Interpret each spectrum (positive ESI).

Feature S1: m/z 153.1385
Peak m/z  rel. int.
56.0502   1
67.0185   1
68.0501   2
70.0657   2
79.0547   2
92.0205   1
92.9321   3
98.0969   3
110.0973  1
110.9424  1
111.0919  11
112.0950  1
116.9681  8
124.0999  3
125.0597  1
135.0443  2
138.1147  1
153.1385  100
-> Composition C9H17N2+; not identified further. Confidence 0.99. It comes off at 9.5 min.
Fragment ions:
  153.1385 C9H17N2+ (precursor)
  111.0919 C6H11N2+ (C3H6 lost)
  110.0973 C7H12N+ (C2H5N lost)
  98.0969 C6H12N+ (C3H5N lost)
  79.0547 C6H7+ (C3H10N2 lost)
  70.0657 C4H8N+ (C5H9N lost)
  68.0501 C4H6N+ (C5H11N lost)
  56.0502 C3H6N+ (C6H11N lost)

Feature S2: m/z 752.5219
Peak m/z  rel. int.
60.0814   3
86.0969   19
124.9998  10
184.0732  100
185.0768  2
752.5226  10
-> PC 34:5, C42H74NO8P, [M+H]+; phosphatidylcholine by its class-specific fragments. Only the total of carbons and double bonds is known. It comes off at 9.5 min.
Fragment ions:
  752.5226 C42H75NO8P+ (precursor)
  184.0732 C5H15NO4P+
  124.9998 C2H6O4P+
  86.0969 C5H12N+

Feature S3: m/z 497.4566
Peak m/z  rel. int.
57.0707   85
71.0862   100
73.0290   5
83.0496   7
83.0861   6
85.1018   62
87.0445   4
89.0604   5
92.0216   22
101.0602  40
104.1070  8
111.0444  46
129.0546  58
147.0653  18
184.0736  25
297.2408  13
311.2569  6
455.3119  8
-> Composition C31H61O4+; not identified further. Likely class: Fatty Acyls. Confidence 0.99. It comes off at 9.5 min.
Fragment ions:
  147.0653 C6H11O4+
  129.0546 C6H9O3+
  111.0444 C6H7O2+
  101.0602 C5H9O2+
  87.0445 C4H7O2+
  85.1018 C6H13+
  83.0861 C6H11+
  83.0496 C5H7O+
  73.0290 C3H5O2+
  71.0862 C5H11+
  57.0707 C4H9+

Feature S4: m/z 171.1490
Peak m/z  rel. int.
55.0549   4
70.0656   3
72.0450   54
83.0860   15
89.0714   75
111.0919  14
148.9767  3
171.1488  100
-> Likely formula C9H18N2O ([M+H]+, ion C9H19N2O+). Confidence 0.92. It comes off at 9.5 min.
Fragment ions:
  171.1488 C9H19N2O+ (precursor)
  111.0919 C6H11N2+ (C3H8O lost)
  89.0714 C3H9N2O+ (C6H10 lost)
  83.0860 C6H11+ (C3H8N2O lost)
  72.0450 C3H6NO+ (C6H13N lost)
  70.0656 C4H8N+ (C5H11NO lost)
  55.0549 C4H7+ (C5H12N2O lost)
Possible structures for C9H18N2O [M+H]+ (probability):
  3-Cyclohexyl-1,1-dimethylurea, CN(C)C(=O)NC1CCCCC1, p=0.28
  something else, p=0.72

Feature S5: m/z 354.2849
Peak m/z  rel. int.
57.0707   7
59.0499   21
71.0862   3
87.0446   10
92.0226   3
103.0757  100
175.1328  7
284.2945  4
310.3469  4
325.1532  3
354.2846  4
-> Likely formula C17H36O6 ([M+NH4]+, ion C17H40NO6+). Likely class: Organooxygen compounds. Confidence 0.94. It comes off at 9.5 min.
Fragment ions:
  354.2846 C17H40NO6+ (precursor)
  175.1328 C9H19O3+ (C8H21NO3 lost)
  103.0757 C5H11O2+
  87.0446 C4H7O2+
  59.0499 C3H7O+
  57.0707 C4H9+
Possible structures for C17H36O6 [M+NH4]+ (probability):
  CCCCOCCOCCOCOCCOCCOCCCC, p=0.42
  something else, p=0.58

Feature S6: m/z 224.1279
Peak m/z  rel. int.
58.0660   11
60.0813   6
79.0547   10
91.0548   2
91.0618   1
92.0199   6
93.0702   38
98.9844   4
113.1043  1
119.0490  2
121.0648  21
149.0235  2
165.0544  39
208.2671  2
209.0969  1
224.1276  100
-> Composition C12H18NO3+; not identified further. Confidence 1.00. It comes off at 9.5 min.
Fragment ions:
  224.1276 C12H18NO3+ (precursor)
  165.0544 C9H9O3+ (C3H9N lost)
  121.0648 C8H9O+ (C4H9NO2 lost)
  119.0490 C8H7O+ (C4H11NO2 lost)
  93.0702 C7H9+ (C5H9NO3 lost)
  91.0548 C7H7+ (C5H11NO3 lost)
  79.0547 C6H7+ (C6H11NO3 lost)
  60.0813 C3H10N+ (C9H8O3 lost)
  58.0660 C3H8N+ (C9H10O3 lost)
Possible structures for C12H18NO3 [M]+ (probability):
  tyrosine betaine, C[N+](C)(C)C(Cc1ccc(O)cc1)C(=O)O, p=0.10
  C[N+](C)(C)CC(OC(=O)O)c1ccccc1 (in silico), p=0.05
  something else, p=0.85

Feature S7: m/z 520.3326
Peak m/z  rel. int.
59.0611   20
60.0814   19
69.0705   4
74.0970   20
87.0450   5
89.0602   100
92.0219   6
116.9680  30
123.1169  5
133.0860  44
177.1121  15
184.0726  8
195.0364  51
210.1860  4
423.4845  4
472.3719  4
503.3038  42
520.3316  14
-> Composition C22H50NO12+; not identified further. Likely class: Organooxygen compounds. Confidence 0.95. It comes off at 9.6 min.
Fragment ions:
  520.3316 C22H50NO12+ (precursor)
  210.1860 C13H24NO+
  177.1121 C8H17O4+
  133.0860 C6H13O3+
  123.1169 C9H15+
  89.0602 C4H9O2+
  87.0450 C4H7O2+
  69.0705 C5H9+

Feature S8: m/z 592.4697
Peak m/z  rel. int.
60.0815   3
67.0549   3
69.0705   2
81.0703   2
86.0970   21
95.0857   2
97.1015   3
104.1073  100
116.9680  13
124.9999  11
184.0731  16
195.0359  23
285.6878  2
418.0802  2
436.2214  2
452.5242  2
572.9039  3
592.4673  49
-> [M+H]+ of LPC O-24:1, C32H66NO6P. Confidence 0.92. It comes off at 9.6 min.
Fragment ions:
  592.4673 C32H67NO6P+ (precursor)
  184.0731 C5H15NO4P+
  124.9999 C2H6O4P+
  104.1073 C5H14NO+
  86.0970 C5H12N+

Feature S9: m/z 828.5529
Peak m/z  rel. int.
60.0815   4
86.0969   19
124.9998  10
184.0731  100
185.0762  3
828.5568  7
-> phosphatidylcholine; PC 40:9; C48H78NO8P; [M+H]+. It comes off at 9.6 min.
Fragment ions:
  828.5568 C48H79NO8P+ (precursor)
  184.0731 C5H15NO4P+
  124.9998 C2H6O4P+
  86.0969 C5H12N+
  60.0815 C3H10N+

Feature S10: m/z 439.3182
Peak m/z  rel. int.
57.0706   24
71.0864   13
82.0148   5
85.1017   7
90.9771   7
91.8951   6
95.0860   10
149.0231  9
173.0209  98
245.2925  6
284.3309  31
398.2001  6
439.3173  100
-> Composition C27H44NaO3+; not identified further. This ion alone may not settle the call. Confidence 0.98. It comes off at 9.6 min.
Fragment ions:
  439.3173 C27H44NaO3+ (precursor)
  173.0209 C8H6NaO3+
  149.0231 C8H5O3+
  95.0860 C7H11+
  85.1017 C6H13+
  71.0864 C5H11+
  57.0706 C4H9+

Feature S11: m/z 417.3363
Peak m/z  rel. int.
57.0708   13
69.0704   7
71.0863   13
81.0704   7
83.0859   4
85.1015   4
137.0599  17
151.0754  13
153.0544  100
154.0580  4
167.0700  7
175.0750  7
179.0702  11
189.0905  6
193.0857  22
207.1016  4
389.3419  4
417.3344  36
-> Composition C27H45O3+; not identified further. Confidence 1.00. It comes off at 9.6 min.
Fragment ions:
  417.3344 C27H45O3+ (precursor)
  193.0857 C11H13O3+
  179.0702 C10H11O3+
  175.0750 C11H11O2+
  167.0700 C9H11O3+
  153.0544 C8H9O3+
  151.0754 C9H11O2+
  137.0599 C8H9O2+
  81.0704 C6H9+
  71.0863 C5H11+
  69.0704 C5H9+
  57.0708 C4H9+

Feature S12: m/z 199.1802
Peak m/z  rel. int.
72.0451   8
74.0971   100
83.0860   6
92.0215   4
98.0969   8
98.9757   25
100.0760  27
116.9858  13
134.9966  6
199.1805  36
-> Likely formula C11H22N2O ([M+H]+, ion C11H23N2O+). Confidence 0.97. It comes off at 9.6 min.
Fragment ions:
  199.1805 C11H23N2O+ (precursor)
  100.0760 C5H10NO+ (C6H13N lost)
  98.0969 C6H12N+ (C5H11NO lost)
  83.0860 C6H11+ (C5H12N2O lost)
  74.0971 C4H12N+ (C7H11NO lost)
  72.0451 C3H6NO+ (C8H17N lost)
Possible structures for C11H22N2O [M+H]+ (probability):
  3-cyclohexyl-1,1-diethylurea, CCN(CC)C(=O)NC1CCCCC1, p=0.14
  something else, p=0.86

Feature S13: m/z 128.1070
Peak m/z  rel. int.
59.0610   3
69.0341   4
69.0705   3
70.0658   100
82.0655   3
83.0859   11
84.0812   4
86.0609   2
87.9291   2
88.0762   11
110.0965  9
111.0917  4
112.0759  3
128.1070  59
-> Composition C7H14NO+; not identified further. Confidence 0.99. It comes off at 9.7 min.
Fragment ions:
  128.1070 C7H14NO+ (precursor)
  110.0965 C7H12N+ (H2O lost)
  88.0762 C4H10NO+ (C3H4 lost)
  84.0812 C5H10N+ (C2H4O lost)
  83.0859 C6H11+ (CH3NO lost)
  70.0658 C4H8N+ (C3H6O lost)
  69.0341 C4H5O+ (C3H9N lost)

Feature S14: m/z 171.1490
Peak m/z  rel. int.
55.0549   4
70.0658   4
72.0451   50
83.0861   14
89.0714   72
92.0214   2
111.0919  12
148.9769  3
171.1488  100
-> Likely formula C9H18N2O ([M+H]+, ion C9H19N2O+). Confidence 0.92. It comes off at 9.7 min.
Fragment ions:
  171.1488 C9H19N2O+ (precursor)
  111.0919 C6H11N2+ (C3H8O lost)
  89.0714 C3H9N2O+ (C6H10 lost)
  83.0861 C6H11+ (C3H8N2O lost)
  72.0451 C3H6NO+ (C6H13N lost)
  70.0658 C4H8N+ (C5H11NO lost)
  55.0549 C4H7+ (C5H12N2O lost)
Possible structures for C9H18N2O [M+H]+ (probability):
  3-Cyclohexyl-1,1-dimethylurea, CN(C)C(=O)NC1CCCCC1, p=0.28
  something else, p=0.72

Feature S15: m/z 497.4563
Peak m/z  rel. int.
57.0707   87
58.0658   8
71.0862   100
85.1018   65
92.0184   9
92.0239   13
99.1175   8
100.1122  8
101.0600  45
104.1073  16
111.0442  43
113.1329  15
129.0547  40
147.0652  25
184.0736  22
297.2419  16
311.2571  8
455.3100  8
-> Composition C31H61O4+; not identified further. Likely class: Fatty Acyls. Confidence 0.99. It comes off at 9.7 min.
Fragment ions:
  147.0652 C6H11O4+
  129.0547 C6H9O3+
  113.1329 C8H17+
  111.0442 C6H7O2+
  101.0600 C5H9O2+
  99.1175 C7H15+
  85.1018 C6H13+
  71.0862 C5H11+
  57.0707 C4H9+

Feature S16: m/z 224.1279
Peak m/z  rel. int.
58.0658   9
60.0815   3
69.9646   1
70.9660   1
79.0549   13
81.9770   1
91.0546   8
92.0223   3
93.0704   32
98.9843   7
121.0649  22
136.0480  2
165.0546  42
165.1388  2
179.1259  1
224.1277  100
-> Composition C12H18NO3+; not identified further. Confidence 1.00. It comes off at 9.7 min.
Fragment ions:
  224.1277 C12H18NO3+ (precursor)
  165.0546 C9H9O3+ (C3H9N lost)
  121.0649 C8H9O+ (C4H9NO2 lost)
  93.0704 C7H9+ (C5H9NO3 lost)
  91.0546 C7H7+ (C5H11NO3 lost)
  79.0549 C6H7+ (C6H11NO3 lost)
  60.0815 C3H10N+ (C9H8O3 lost)
  58.0658 C3H8N+ (C9H10O3 lost)
Possible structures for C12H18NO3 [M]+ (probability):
  tyrosine betaine, C[N+](C)(C)C(Cc1ccc(O)cc1)C(=O)O, p=0.10
  C[N+](C)(C)CC(OC(=O)O)c1ccccc1 (in silico), p=0.05
  something else, p=0.85

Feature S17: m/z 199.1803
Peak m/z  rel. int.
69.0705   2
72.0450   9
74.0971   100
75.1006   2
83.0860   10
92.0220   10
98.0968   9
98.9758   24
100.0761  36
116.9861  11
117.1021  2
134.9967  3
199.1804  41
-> Likely formula C11H22N2O ([M+H]+, ion C11H23N2O+). Confidence 0.96. It comes off at 9.8 min.
Fragment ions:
  199.1804 C11H23N2O+ (precursor)
  100.0761 C5H10NO+ (C6H13N lost)
  98.0968 C6H12N+ (C5H11NO lost)
  83.0860 C6H11+ (C5H12N2O lost)
  74.0971 C4H12N+ (C7H11NO lost)
  72.0450 C3H6NO+ (C8H17N lost)
Possible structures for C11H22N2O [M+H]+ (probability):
  3-cyclohexyl-1,1-diethylurea, CCN(CC)C(=O)NC1CCCCC1, p=0.13
  something else, p=0.87

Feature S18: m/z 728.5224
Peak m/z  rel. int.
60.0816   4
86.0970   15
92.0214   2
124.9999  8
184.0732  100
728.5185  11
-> Fragments are those of a phosphatidylcholine. Mass fits PC 32:3, C40H74NO8P, as [M+H]+. Sum composition; the individual chains are not resolved. It comes off at 9.8 min.
Fragment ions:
  728.5185 C40H75NO8P+ (precursor)
  184.0732 C5H15NO4P+
  124.9999 C2H6O4P+
  86.0970 C5H12N+

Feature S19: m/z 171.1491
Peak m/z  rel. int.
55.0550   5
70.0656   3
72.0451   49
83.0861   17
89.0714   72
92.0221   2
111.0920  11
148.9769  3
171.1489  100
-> Likely formula C9H18N2O ([M+H]+, ion C9H19N2O+). Confidence 0.92. It comes off at 9.8 min.
Fragment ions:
  171.1489 C9H19N2O+ (precursor)
  111.0920 C6H11N2+ (C3H8O lost)
  89.0714 C3H9N2O+ (C6H10 lost)
  83.0861 C6H11+ (C3H8N2O lost)
  72.0451 C3H6NO+ (C6H13N lost)
  70.0656 C4H8N+ (C5H11NO lost)
  55.0550 C4H7+ (C5H12N2O lost)
Possible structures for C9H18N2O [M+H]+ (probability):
  3-Cyclohexyl-1,1-dimethylurea, CN(C)C(=O)NC1CCCCC1, p=0.28
  something else, p=0.72

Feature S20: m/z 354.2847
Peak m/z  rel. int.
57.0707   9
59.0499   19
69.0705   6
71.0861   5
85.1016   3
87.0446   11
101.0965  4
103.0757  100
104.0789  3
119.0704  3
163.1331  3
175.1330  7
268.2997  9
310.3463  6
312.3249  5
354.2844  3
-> Likely formula C17H36O6 ([M+NH4]+, ion C17H40NO6+). Likely class: Organooxygen compounds. Confidence 0.93. It comes off at 9.9 min.
Fragment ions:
  354.2844 C17H40NO6+ (precursor)
  175.1330 C9H19O3+ (C8H21NO3 lost)
  103.0757 C5H11O2+
  87.0446 C4H7O2+
  71.0861 C5H11+
  69.0705 C5H9+
  59.0499 C3H7O+
  57.0707 C4H9+
Possible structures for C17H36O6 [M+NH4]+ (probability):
  CCCCOCCOCCOCOCCOCCOCCCC, p=0.41
  something else, p=0.59

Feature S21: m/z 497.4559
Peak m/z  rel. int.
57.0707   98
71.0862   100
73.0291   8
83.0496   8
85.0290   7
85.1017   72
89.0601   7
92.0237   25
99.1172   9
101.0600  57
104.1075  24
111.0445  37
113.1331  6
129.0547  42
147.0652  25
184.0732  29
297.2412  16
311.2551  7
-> Composition C31H61O4+; not identified further. Likely class: Fatty Acyls. Confidence 0.99. It comes off at 9.9 min.
Fragment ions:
  147.0652 C6H11O4+
  129.0547 C6H9O3+
  113.1331 C8H17+
  111.0445 C6H7O2+
  101.0600 C5H9O2+
  99.1172 C7H15+
  85.1017 C6H13+
  85.0290 C4H5O2+
  83.0496 C5H7O+
  73.0291 C3H5O2+
  71.0862 C5H11+
  57.0707 C4H9+

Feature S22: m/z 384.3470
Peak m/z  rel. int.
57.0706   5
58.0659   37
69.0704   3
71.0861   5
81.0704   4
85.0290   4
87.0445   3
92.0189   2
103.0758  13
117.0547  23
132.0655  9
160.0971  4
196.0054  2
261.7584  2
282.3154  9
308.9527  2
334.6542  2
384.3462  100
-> Composition C23H46NO3+; not identified further. Confidence 0.96. It comes off at 9.9 min.
Fragment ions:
  384.3462 C23H46NO3+ (precursor)
  282.3154 C19H40N+ (C4H6O3 lost)
  160.0971 C7H14NO3+
  132.0655 C5H10NO3+
  117.0547 C5H9O3+
  103.0758 C5H11O2+
  87.0445 C4H7O2+
  85.0290 C4H5O2+
  81.0704 C6H9+
  71.0861 C5H11+
  69.0704 C5H9+
  58.0659 C3H8N+
  57.0706 C4H9+

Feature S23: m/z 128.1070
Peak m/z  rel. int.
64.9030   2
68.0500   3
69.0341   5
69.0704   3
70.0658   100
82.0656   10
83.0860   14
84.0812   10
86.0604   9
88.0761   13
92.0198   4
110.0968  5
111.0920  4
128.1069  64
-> Composition C7H14NO+; not identified further. Confidence 0.99. It comes off at 9.9 min.
Fragment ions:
  128.1069 C7H14NO+ (precursor)
  110.0968 C7H12N+ (H2O lost)
  88.0761 C4H10NO+ (C3H4 lost)
  86.0604 C4H8NO+ (C3H6 lost)
  84.0812 C5H10N+ (C2H4O lost)
  83.0860 C6H11+ (CH3NO lost)
  82.0656 C5H8N+ (C2H6O lost)
  70.0658 C4H8N+ (C3H6O lost)
  69.0341 C4H5O+ (C3H9N lost)

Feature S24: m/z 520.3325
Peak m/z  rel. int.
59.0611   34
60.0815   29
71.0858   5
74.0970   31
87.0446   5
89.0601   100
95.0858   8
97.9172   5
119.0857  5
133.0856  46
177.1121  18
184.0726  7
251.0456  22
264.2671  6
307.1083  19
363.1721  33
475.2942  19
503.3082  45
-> Composition C22H50NO12+; not identified further. Likely class: Organooxygen compounds. Confidence 0.95. It comes off at 9.9 min.
Fragment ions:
  503.3082 C22H47O12+ (NH3 lost)
  177.1121 C8H17O4+
  133.0856 C6H13O3+
  119.0857 C9H11+
  95.0858 C7H11+
  89.0601 C4H9O2+
  87.0446 C4H7O2+
  71.0858 C5H11+

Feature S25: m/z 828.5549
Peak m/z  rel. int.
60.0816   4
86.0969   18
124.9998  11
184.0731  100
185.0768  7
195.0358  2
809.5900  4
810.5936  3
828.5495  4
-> Lipid: PC 40:9 (C48H78NO8P, [M+H]+). Sum composition; the individual chains are not resolved. It comes off at 9.9 min.
Fragment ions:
  828.5495 C48H79NO8P+ (precursor)
  184.0731 C5H15NO4P+
  124.9998 C2H6O4P+
  86.0969 C5H12N+
  60.0816 C3H10N+

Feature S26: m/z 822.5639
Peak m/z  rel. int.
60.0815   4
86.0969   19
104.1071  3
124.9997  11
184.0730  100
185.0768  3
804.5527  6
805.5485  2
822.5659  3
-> Likely formula C46H80NO9P ([M+H]+, ion C46H81NO9P+). Likely class: Glycerophospholipids. Confidence 0.91. It comes off at 9.9 min.
Fragment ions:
  822.5659 C46H81NO9P+ (precursor)
  184.0730 C5H15NO4P+
  124.9997 C2H6O4P+
  86.0969 C5H12N+
  60.0815 C3H10N+

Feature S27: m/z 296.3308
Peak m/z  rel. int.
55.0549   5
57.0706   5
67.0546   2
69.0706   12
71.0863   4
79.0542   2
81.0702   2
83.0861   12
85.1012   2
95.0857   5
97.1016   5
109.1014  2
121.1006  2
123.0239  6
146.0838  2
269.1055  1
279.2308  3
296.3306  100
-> Composition C20H42N+; not identified further. Confidence 0.97. It comes off at 10.0 min.
Fragment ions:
  296.3306 C20H42N+ (precursor)
  109.1014 C8H13+ (C12H29N lost)
  97.1016 C7H13+ (C13H29N lost)
  95.0857 C7H11+
  85.1012 C6H13+
  83.0861 C6H11+
  81.0702 C6H9+
  71.0863 C5H11+
  69.0706 C5H9+
  67.0546 C5H7+
  57.0706 C4H9+
  55.0549 C4H7+

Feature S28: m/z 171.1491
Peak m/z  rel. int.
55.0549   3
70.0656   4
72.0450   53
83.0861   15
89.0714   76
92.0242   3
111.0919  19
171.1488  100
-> Likely formula C9H18N2O ([M+H]+, ion C9H19N2O+). Confidence 0.92. It comes off at 10.0 min.
Fragment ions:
  171.1488 C9H19N2O+ (precursor)
  111.0919 C6H11N2+ (C3H8O lost)
  89.0714 C3H9N2O+ (C6H10 lost)
  83.0861 C6H11+ (C3H8N2O lost)
  72.0450 C3H6NO+ (C6H13N lost)
  70.0656 C4H8N+ (C5H11NO lost)
  55.0549 C4H7+ (C5H12N2O lost)
Possible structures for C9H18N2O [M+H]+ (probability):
  3-Cyclohexyl-1,1-dimethylurea, CN(C)C(=O)NC1CCCCC1, p=0.28
  something else, p=0.72

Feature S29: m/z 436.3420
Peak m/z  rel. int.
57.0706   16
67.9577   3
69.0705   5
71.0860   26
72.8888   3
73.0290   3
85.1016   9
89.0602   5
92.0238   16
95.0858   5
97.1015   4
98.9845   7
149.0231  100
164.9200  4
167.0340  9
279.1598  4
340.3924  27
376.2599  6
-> Likely formula C26H42O4 ([M+NH4]+, ion C26H46NO4+). Likely class: Benzene and substituted derivatives. Confidence 0.93. It comes off at 10.0 min.
Fragment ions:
  167.0340 C8H7O4+
  149.0231 C8H5O3+
  95.0858 C7H11+
  85.1016 C6H13+
  71.0860 C5H11+
  69.0705 C5H9+
  57.0706 C4H9+
Possible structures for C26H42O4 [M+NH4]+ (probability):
  Diisononyl phthalate, CC(C)CCCCCCOC(=O)c1ccccc1C(=O)OCCCCCCC(C)C, p=0.06
  Octyl decyl phthalate, CCCCCCCCCCOC(=O)c1ccccc1C(=O)OCCCCCCCC, p=0.04
  bis(3,5,5-trimethylhexyl) benzene-1,4-dicarboxylate, CC(CCOC(=O)c1ccc(C(=O)OCCC(C)CC(C)(C)C)cc1)CC(C)(C)C, p=0.03
  bis(3,5,5-trimethylhexyl) benzene-1,3-dicarboxylate, CC(CCOC(=O)c1cccc(C(=O)OCCC(C)CC(C)(C)C)c1)CC(C)(C)C, p=0.03
  something else, p=0.84

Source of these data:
Organism or sample type: Homo sapiens
Acquired on: Q-Exactive MS
Study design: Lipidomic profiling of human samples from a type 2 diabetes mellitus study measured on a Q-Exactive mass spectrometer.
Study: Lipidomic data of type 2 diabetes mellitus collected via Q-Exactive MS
Tags: metabolomics
